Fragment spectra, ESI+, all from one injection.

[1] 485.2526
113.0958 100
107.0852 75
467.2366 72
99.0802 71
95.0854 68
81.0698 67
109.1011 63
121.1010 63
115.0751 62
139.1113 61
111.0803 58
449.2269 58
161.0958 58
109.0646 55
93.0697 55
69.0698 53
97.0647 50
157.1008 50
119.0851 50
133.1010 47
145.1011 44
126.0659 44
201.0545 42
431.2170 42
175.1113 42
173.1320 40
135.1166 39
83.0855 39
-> Ion formula C28H37O7+; adduct and structure open. RT = 265 s.
Peak formulas, by exact mass: 201.0545: C12H9O3+; 175.1113: C12H15O+; 173.1320: C13H17+; 161.0958: C11H13O+; 157.1008: C12H13+; 145.1011: C11H13+; 139.1113: C9H15O+; 135.1166: C10H15+; 119.0851: C9H11+; 115.0751: C6H11O2+; 113.0958: C7H13O+; 111.0803: C7H11O+; 109.1011: C8H13+; 109.0646: C7H9O+; 107.0852: C8H11+; 99.0802: C6H11O+; 97.0647: C6H9O+; 95.0854: C7H11+; 93.0697: C7H9+; 83.0855: C6H11+; 81.0698: C6H9+; 69.0698: C5H9+

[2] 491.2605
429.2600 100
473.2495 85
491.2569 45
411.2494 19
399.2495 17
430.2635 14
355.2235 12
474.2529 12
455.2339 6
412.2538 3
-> Likely formula C25H40O8 ([M+Na]+, ion C25H40NaO8+). RT = 269 s.
Peak formulas, by exact mass: 491.2569: precursor; 473.2495: C25H38NaO7+ (loss of H2O); 429.2600: C24H38NaO5+ (loss of CH2O3); 411.2494: C24H36NaO4+ (loss of CH4O4); 399.2495: C23H36NaO4+ (loss of C2H4O4); 355.2235: C21H32NaO3+

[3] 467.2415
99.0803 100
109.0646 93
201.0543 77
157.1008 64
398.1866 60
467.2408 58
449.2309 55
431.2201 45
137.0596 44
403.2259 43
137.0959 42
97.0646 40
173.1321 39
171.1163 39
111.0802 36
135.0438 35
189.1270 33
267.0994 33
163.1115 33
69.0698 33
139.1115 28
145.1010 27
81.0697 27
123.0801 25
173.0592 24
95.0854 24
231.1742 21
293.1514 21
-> Ion formula probably C28H35O6+. Co-elutes with scan 1, which gives this ion as a fragment: possibly formed in the source. RT = 263 s.
Peak formulas, by exact mass: 467.2408: precursor; 449.2309: C28H33O5+ (loss of H2O); 431.2201: C28H31O4+ (loss of 2 H2O); 403.2259: C27H31O3+ (loss of CH2O2 + H2O); 398.1866: C27H26O3+•; 231.1742: C16H23O+; 201.0543: C12H9O3+; 189.1270: C13H17O+; 173.1321: C13H17+; 173.0592: C11H9O2+; 171.1163: C13H15+; 163.1115: C11H15O+; 157.1008: C12H13+; 145.1010: C11H13+; 139.1115: C9H15O+; 137.0959: C9H13O+; 137.0596: C8H9O2+; 135.0438: C8H7O2+; 123.0801: C8H11O+; 111.0802: C7H11O+; 109.0646: C7H9O+; 99.0803: C6H11O+; 97.0646: C6H9O+; 95.0854: C7H11+; 81.0697: C6H9+; 69.0698: C5H9+

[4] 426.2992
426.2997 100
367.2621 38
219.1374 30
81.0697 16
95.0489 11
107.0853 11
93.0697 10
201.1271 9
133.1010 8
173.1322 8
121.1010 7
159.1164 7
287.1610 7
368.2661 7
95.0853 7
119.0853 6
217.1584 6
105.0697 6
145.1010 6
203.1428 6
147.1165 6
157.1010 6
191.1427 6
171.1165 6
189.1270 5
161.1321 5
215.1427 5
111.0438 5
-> Ion formula C27H40NO3+; adduct and structure open. RT = 265 s.
Peak formulas, by exact mass: 426.2997: precursor; 367.2621: C25H35O2+ (loss of C2H5NO); 219.1374: C14H19O2+; 217.1584: C15H21O+; 215.1427: C15H19O+; 203.1428: C14H19O+; 201.1271: C14H17O+; 191.1427: C13H19O+; 189.1270: C13H17O+; 173.1322: C13H17+; 171.1165: C13H15+; 161.1321: C12H17+; 159.1164: C12H15+; 157.1010: C12H13+; 147.1165: C11H15+; 145.1010: C11H13+; 119.0853: C9H11+; 111.0438: C6H7O2+; 107.0853: C8H11+; 105.0697: C8H9+; 95.0853: C7H11+; 95.0489: C6H7O+; 93.0697: C7H9+; 81.0697: C6H9+

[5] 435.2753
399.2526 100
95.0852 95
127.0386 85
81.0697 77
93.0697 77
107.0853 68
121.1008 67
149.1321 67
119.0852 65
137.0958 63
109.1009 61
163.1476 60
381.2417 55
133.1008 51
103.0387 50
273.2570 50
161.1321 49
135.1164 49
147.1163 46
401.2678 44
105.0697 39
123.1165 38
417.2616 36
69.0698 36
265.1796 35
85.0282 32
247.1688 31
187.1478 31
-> Ion formula C25H39O6+; adduct and structure open. RT = 297 s.
Peak formulas, by exact mass: 417.2616: C25H37O5+ (loss of H2O); 399.2526: C25H35O4+ (loss of 2 H2O); 381.2417: C25H33O3+ (loss of 3 H2O); 273.2570: C20H33+; 265.1796: C16H25O3+; 247.1688: C16H23O2+; 187.1478: C14H19+; 163.1476: C12H19+; 161.1321: C12H17+; 149.1321: C11H17+; 147.1163: C11H15+; 137.0958: C9H13O+; 135.1164: C10H15+; 127.0386: C6H7O3+; 123.1165: C9H15+; 119.0852: C9H11+; 109.1009: C8H13+; 107.0853: C8H11+; 105.0697: C8H9+; 103.0387: C4H7O3+; 95.0852: C7H11+; 93.0697: C7H9+; 85.0282: C4H5O2+; 81.0697: C6H9+; 69.0698: C5H9+

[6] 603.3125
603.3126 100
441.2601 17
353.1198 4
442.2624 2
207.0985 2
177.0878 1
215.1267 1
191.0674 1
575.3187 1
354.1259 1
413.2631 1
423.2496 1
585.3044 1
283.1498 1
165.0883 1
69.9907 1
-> Likely formula C31H48O10 ([M+Na]+, ion C31H48NaO10+). RT = 264 s.
Peak formulas, by exact mass: 603.3126: precursor; 575.3187: C30H48NaO9+ (loss of CO); 441.2601: C25H38NaO5+; 353.1198: C15H22NaO8+; 215.1267: C11H19O4+; 207.0985: C10H16NaO3+; 191.0674: C9H12NaO3+; 177.0878: C9H14NaO2+

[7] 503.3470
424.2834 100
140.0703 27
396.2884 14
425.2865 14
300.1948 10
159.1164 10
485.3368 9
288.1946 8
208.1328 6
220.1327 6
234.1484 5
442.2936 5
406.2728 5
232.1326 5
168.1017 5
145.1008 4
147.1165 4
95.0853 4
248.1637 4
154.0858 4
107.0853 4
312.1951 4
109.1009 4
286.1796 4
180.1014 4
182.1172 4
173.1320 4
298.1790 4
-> Ion formula C29H47N2O5+; adduct and structure open. RT = 290 s.
Peak formulas, by exact mass: 485.3368: C29H45N2O4+ (loss of H2O); 442.2936: C27H40NO4+ (loss of C2H7NO); 424.2834: C27H38NO3+ (loss of C2H9NO2); 406.2728: C27H36NO2+ (loss of C2H11NO3); 396.2884: C26H38NO2+; 312.1951: C20H26NO2+; 300.1948: C19H26NO2+; 288.1946: C18H26NO2+; 248.1637: C15H22NO2+; 234.1484: C14H20NO2+; 232.1326: C14H18NO2+; 220.1327: C13H18NO2+; 208.1328: C12H18NO2+; 168.1017: C9H14NO2+; 159.1164: C12H15+; 154.0858: C8H12NO2+; 147.1165: C11H15+; 145.1008: C11H13+; 140.0703: C7H10NO2+; 109.1009: C8H13+; 107.0853: C8H11+; 95.0853: C7H11+

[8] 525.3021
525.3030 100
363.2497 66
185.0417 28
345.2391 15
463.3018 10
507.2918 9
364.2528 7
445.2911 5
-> Likely formula C26H46O9 ([M+Na]+, ion C26H46NaO9+). RT = 281 s.
Peak formulas, by exact mass: 525.3030: precursor; 507.2918: C26H44NaO8+ (loss of H2O); 463.3018: C25H44NaO6+ (loss of CH2O3); 445.2911: C25H42NaO5+ (loss of CH4O4); 363.2497: C20H36NaO4+; 345.2391: C20H34NaO3+; 185.0417: C6H10NaO5+

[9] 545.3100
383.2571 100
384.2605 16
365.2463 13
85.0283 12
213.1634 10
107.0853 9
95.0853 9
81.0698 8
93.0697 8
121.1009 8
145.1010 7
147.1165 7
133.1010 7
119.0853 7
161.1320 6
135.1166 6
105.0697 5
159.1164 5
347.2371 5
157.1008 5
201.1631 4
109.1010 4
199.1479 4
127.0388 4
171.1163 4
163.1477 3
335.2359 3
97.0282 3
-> Ion formula C31H45O8+; adduct and structure open. RT = 277 s.
Peak formulas, by exact mass: 383.2571: C25H35O3+; 365.2463: C25H33O2+; 347.2371: C25H31O+; 213.1634: C16H21+; 201.1631: C15H21+; 199.1479: C15H19+; 161.1320: C12H17+; 159.1164: C12H15+; 157.1008: C12H13+; 147.1165: C11H15+; 145.1010: C11H13+; 135.1166: C10H15+; 119.0853: C9H11+; 109.1010: C8H13+; 107.0853: C8H11+; 105.0697: C8H9+; 95.0853: C7H11+; 93.0697: C7H9+; 85.0283: C4H5O2+; 81.0698: C6H9+

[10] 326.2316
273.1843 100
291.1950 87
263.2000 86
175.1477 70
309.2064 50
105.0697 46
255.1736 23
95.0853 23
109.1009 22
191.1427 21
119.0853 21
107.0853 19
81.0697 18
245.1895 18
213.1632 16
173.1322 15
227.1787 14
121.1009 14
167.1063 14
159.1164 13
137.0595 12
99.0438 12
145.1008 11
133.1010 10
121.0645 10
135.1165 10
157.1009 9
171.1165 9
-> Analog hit: Isolactarorufin | CC1(C)CC2C(C1)C(C)(O)C13CC1(COC3=O)C2O | [M+NH4]+ | delta +42.0470 | +C3H6. Likely C18H28O4, observed as [M+NH4]+. The scaffold is a hypothesis. RT = 297 s.
Peak formulas, by exact mass: 309.2064: C18H29O4+ (loss of NH3); 291.1950: C18H27O3+ (loss of H2O + NH3); 273.1843: C18H25O2+ (loss of 2 H2O + NH3); 263.2000: C17H27O2+ (loss of CH5NO2); 255.1736: C18H23O+ (loss of H9NO3); 245.1895: C17H25O+ (loss of CH7NO3); 227.1787: C17H23+ (loss of CH9NO4); 213.1632: C16H21+; 175.1477: C13H19+; 173.1322: C13H17+; 171.1165: C13H15+; 159.1164: C12H15+; 157.1009: C12H13+; 145.1008: C11H13+; 135.1165: C10H15+; 121.0645: C8H9O+; 119.0853: C9H11+; 109.1009: C8H13+; 107.0853: C8H11+; 105.0697: C8H9+; 95.0853: C7H11+; 81.0697: C6H9+

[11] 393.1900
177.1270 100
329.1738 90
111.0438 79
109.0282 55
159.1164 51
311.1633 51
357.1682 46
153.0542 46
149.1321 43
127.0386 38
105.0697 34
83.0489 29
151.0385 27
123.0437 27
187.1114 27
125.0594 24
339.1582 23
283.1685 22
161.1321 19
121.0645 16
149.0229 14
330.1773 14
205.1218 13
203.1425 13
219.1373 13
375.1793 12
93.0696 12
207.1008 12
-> Likely formula C21H28O7 ([M+H]+, ion C21H29O7+). RT = 287 s.
Peak formulas, by exact mass: 375.1793: C21H27O6+ (loss of H2O); 357.1682: C21H25O5+ (loss of 2 H2O); 339.1582: C21H23O4+ (loss of 3 H2O); 329.1738: C20H25O4+ (loss of CH2O2 + H2O); 311.1633: C20H23O3+ (loss of CH6O4); 283.1685: C19H23O2+; 219.1373: C14H19O2+; 207.1008: C12H15O3+; 205.1218: C13H17O2+; 203.1425: C14H19O+; 187.1114: C13H15O+; 177.1270: C12H17O+; 161.1321: C12H17+; 159.1164: C12H15+; 153.0542: C8H9O3+; 151.0385: C8H7O3+; 149.1321: C11H17+; 149.0229: C8H5O3+; 127.0386: C6H7O3+; 125.0594: C7H9O2+; 123.0437: C7H7O2+; 121.0645: C8H9O+; 111.0438: C6H7O2+; 109.0282: C6H5O2+; 105.0697: C8H9+; 93.0696: C7H9+; 83.0489: C5H7O+

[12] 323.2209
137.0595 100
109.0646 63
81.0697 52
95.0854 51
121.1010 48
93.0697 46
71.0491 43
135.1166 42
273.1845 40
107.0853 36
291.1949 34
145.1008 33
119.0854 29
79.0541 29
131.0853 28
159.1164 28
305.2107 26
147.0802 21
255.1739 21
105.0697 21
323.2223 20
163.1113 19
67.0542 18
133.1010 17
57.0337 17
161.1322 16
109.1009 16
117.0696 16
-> Level 3: related to the [M+H]+ ion of 5-(1,2,4a,5-tetramethyl-7-oxo-3,4,8,8a-tetrahydro-2H-naphthalen-1-yl)-3-methylpentanoic acid, CC1=CC(=O)CC2C1(C)CCC(C)C2(C)CCC(C)CC(=O)O, with +O -CH2 (+1.9793 Da). That gives C19H30O4 ([M+H]+). The scaffold is a hypothesis. RT = 283 s.
Peak formulas, by exact mass: 323.2223: precursor; 163.1113: C11H15O+; 161.1322: C12H17+; 159.1164: C12H15+; 147.0802: C10H11O+; 145.1008: C11H13+; 137.0595: C8H9O2+; 135.1166: C10H15+; 131.0853: C10H11+; 119.0854: C9H11+; 117.0696: C9H9+; 109.1009: C8H13+; 109.0646: C7H9O+; 107.0853: C8H11+; 105.0697: C8H9+; 95.0854: C7H11+; 93.0697: C7H9+; 81.0697: C6H9+; 79.0541: C6H7+; 71.0491: C4H7O+; 67.0542: C5H7+; 57.0337: C3H5O+

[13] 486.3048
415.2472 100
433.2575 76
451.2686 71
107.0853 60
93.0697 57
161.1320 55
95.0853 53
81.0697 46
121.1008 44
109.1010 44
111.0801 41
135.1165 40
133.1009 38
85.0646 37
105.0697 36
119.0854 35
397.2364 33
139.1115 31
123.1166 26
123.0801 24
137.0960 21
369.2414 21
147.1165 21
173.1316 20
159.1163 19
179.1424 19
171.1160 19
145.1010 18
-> Likely formula C25H40O8 ([M+NH4]+, ion C25H44NO8+). RT = 269 s.
Peak formulas, by exact mass: 451.2686: C25H39O7+ (loss of H2O + NH3); 433.2575: C25H37O6+ (loss of 2 H2O + NH3); 415.2472: C25H35O5+ (loss of H9NO3); 397.2364: C25H33O4+ (loss of H11NO4); 369.2414: C24H33O3+; 179.1424: C12H19O+; 173.1316: C13H17+; 171.1160: C13H15+; 161.1320: C12H17+; 159.1163: C12H15+; 147.1165: C11H15+; 145.1010: C11H13+; 139.1115: C9H15O+; 137.0960: C9H13O+; 135.1165: C10H15+; 123.1166: C9H15+; 123.0801: C8H11O+; 119.0854: C9H11+; 111.0801: C7H11O+; 109.1010: C8H13+; 107.0853: C8H11+; 105.0697: C8H9+; 95.0853: C7H11+; 93.0697: C7H9+; 85.0646: C5H9O+; 81.0697: C6H9+

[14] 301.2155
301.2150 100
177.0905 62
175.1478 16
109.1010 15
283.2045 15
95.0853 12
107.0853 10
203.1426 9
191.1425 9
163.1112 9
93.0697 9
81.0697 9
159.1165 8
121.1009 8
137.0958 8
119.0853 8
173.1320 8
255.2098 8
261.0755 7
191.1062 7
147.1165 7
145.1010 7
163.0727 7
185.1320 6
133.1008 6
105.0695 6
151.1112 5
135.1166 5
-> Ion formula C20H29O2+; adduct and structure open. RT = 259 s.
Peak formulas, by exact mass: 301.2150: precursor; 283.2045: C20H27O+ (loss of H2O); 255.2098: C19H27+ (loss of CH2O2); 203.1426: C14H19O+ (loss of C6H10O); 191.1425: C13H19O+; 191.1062: C12H15O2+; 185.1320: C14H17+; 177.0905: C11H13O2+; 175.1478: C13H19+; 173.1320: C13H17+; 163.1112: C11H15O+; 159.1165: C12H15+; 151.1112: C10H15O+; 147.1165: C11H15+; 145.1010: C11H13+; 137.0958: C9H13O+; 135.1166: C10H15+; 119.0853: C9H11+; 109.1010: C8H13+; 107.0853: C8H11+; 105.0695: C8H9+; 95.0853: C7H11+; 93.0697: C7H9+; 81.0697: C6H9+

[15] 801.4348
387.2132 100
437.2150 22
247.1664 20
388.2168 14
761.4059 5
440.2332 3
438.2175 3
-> Unknown. RT = 277 s

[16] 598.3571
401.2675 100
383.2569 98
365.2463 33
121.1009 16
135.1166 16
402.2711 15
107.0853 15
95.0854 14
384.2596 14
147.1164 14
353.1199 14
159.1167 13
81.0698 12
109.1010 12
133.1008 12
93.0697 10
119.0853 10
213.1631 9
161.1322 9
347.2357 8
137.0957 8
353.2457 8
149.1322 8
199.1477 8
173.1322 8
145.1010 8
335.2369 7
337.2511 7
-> Likely formula C31H48O10 ([M+NH4]+, ion C31H52NO10+). RT = 264 s.
Peak formulas, by exact mass: 401.2675: C25H37O4+; 213.1631: C16H21+; 199.1477: C15H19+; 173.1322: C13H17+; 161.1322: C12H17+; 159.1167: C12H15+; 149.1322: C11H17+; 147.1164: C11H15+; 145.1010: C11H13+; 137.0957: C9H13O+; 135.1166: C10H15+; 119.0853: C9H11+; 109.1010: C8H13+; 107.0853: C8H11+; 95.0854: C7H11+; 93.0697: C7H9+; 81.0698: C6H9+

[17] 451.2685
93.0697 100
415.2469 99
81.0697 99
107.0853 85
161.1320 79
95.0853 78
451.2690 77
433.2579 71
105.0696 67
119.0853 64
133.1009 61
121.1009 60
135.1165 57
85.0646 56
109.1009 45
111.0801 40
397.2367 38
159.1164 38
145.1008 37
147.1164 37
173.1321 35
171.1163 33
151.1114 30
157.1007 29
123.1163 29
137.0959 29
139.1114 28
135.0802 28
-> Ion formula probably C25H39O7+. May be an in-source fragment of scan 13. RT = 269 s.
Peak formulas, by exact mass: 451.2690: precursor; 433.2579: C25H37O6+ (loss of H2O); 415.2469: C25H35O5+ (loss of 2 H2O); 397.2367: C25H33O4+ (loss of 3 H2O); 173.1321: C13H17+; 171.1163: C13H15+; 161.1320: C12H17+; 159.1164: C12H15+; 157.1007: C12H13+; 151.1114: C10H15O+; 147.1164: C11H15+; 145.1008: C11H13+; 139.1114: C9H15O+; 137.0959: C9H13O+; 135.1165: C10H15+; 135.0802: C9H11O+; 123.1163: C9H15+; 119.0853: C9H11+; 111.0801: C7H11O+; 109.1009: C8H13+; 107.0853: C8H11+; 105.0696: C8H9+; 95.0853: C7H11+; 93.0697: C7H9+; 85.0646: C5H9O+; 81.0697: C6H9+

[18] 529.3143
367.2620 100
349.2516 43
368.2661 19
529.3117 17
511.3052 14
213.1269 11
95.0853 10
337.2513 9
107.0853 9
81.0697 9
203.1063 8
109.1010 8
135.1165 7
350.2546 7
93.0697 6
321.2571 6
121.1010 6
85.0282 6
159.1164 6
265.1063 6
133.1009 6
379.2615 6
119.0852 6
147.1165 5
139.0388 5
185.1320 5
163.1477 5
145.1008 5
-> Ion formula C31H45O7+; adduct and structure open. RT = 295 s.
Peak formulas, by exact mass: 529.3117: precursor; 511.3052: C31H43O6+ (loss of H2O); 379.2615: C26H35O2+; 367.2620: C25H35O2+; 349.2516: C25H33O+; 337.2513: C24H33O+; 321.2571: C24H33+; 265.1063: C14H17O5+; 213.1269: C15H17O+; 203.1063: C13H15O2+; 185.1320: C14H17+; 163.1477: C12H19+; 159.1164: C12H15+; 147.1165: C11H15+; 145.1008: C11H13+; 139.0388: C7H7O3+; 135.1165: C10H15+; 119.0852: C9H11+; 109.1010: C8H13+; 107.0853: C8H11+; 95.0853: C7H11+; 93.0697: C7H9+; 85.0282: C4H5O2+; 81.0697: C6H9+

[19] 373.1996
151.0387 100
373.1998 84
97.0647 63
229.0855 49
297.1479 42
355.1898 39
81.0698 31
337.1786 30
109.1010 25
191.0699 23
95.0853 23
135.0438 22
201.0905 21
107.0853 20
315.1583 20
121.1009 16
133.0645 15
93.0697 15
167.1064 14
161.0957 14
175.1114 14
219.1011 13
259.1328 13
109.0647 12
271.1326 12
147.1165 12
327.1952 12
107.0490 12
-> Ion formula C22H29O5+; adduct and structure open. RT = 278 s.
Peak formulas, by exact mass: 373.1998: precursor; 355.1898: C22H27O4+ (loss of H2O); 337.1786: C22H25O3+ (loss of 2 H2O); 327.1952: C21H27O3+ (loss of CH2O2); 315.1583: C19H23O4+ (loss of C3H6O); 297.1479: C19H21O3+ (loss of C3H8O2); 271.1326: C17H19O3+; 259.1328: C16H19O3+; 229.0855: C14H13O3+; 219.1011: C13H15O3+; 201.0905: C13H13O2+; 191.0699: C11H11O3+; 175.1114: C12H15O+; 167.1064: C10H15O2+; 161.0957: C11H13O+; 151.0387: C8H7O3+; 147.1165: C11H15+; 135.0438: C8H7O2+; 133.0645: C9H9O+; 109.1010: C8H13+; 109.0647: C7H9O+; 107.0853: C8H11+; 107.0490: C7H7O+; 97.0647: C6H9O+; 95.0853: C7H11+; 93.0697: C7H9+; 81.0698: C6H9+

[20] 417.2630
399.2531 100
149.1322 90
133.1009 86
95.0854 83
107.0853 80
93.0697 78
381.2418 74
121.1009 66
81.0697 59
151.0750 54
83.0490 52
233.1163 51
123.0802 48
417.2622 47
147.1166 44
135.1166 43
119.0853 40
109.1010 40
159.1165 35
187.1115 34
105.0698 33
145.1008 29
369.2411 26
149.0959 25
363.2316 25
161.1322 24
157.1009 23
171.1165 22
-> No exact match. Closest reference: terpestacin, CC1=CCC2(C)C(=O)C(=O)C(=C(C)CO)C2CCC(C)C(O)CCC(C)=CCC1 ([M+H]+ 403.2843), shifted by +13.9793 (+O -H2). That gives C25H36O5 ([M+H]+). The link is tentative. RT = 285 s.
Peak formulas, by exact mass: 417.2622: precursor; 399.2531: C25H35O4+ (loss of H2O); 381.2418: C25H33O3+ (loss of 2 H2O); 233.1163: C14H17O3+; 187.1115: C13H15O+; 171.1165: C13H15+; 161.1322: C12H17+; 159.1165: C12H15+; 157.1009: C12H13+; 151.0750: C9H11O2+; 149.1322: C11H17+; 149.0959: C10H13O+; 147.1166: C11H15+; 145.1008: C11H13+; 135.1166: C10H15+; 123.0802: C8H11O+; 119.0853: C9H11+; 109.1010: C8H13+; 107.0853: C8H11+; 105.0698: C8H9+; 95.0854: C7H11+; 93.0697: C7H9+; 81.0697: C6H9+

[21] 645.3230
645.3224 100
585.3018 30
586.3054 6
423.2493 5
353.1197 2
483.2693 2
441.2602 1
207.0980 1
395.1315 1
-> Likely formula C33H50O11 ([M+Na]+, ion C33H50NaO11+). RT = 277 s.
Peak formulas, by exact mass: 645.3224: precursor; 585.3018: C31H46NaO9+ (loss of C2H4O2); 483.2693: C27H40NaO6+; 441.2602: C25H38NaO5+; 423.2493: C25H36NaO4+; 353.1197: C15H22NaO8+

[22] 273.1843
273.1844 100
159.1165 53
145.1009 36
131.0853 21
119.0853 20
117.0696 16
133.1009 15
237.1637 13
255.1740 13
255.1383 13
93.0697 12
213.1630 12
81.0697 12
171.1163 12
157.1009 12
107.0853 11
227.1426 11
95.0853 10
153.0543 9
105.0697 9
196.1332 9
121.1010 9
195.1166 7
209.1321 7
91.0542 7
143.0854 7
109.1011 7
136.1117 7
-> Ion formula C18H25O2+; adduct and structure open. RT = 282 s.
Peak formulas, by exact mass: 273.1844: precursor; 255.1740: C18H23O+ (loss of H2O); 237.1637: C18H21+ (loss of 2 H2O); 227.1426: C16H19O+ (loss of C2H6O); 213.1630: C16H21+ (loss of C2H4O2); 209.1321: C16H17+ (loss of C2H8O2); 195.1166: C15H15+ (loss of C3H10O2); 171.1163: C13H15+; 159.1165: C12H15+; 157.1009: C12H13+; 145.1009: C11H13+; 143.0854: C11H11+; 131.0853: C10H11+; 119.0853: C9H11+; 117.0696: C9H9+; 109.1011: C8H13+; 107.0853: C8H11+; 105.0697: C8H9+; 95.0853: C7H11+; 93.0697: C7H9+; 91.0542: C7H7+; 81.0697: C6H9+

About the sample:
Source: Alternaria
Instrument: Q Exactive
Extract: ethyl acetate
Material: fungal culture extract
Method: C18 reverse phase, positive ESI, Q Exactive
Time: 3 weeks
Data set: Chemical and Genetic Fungal Diversity
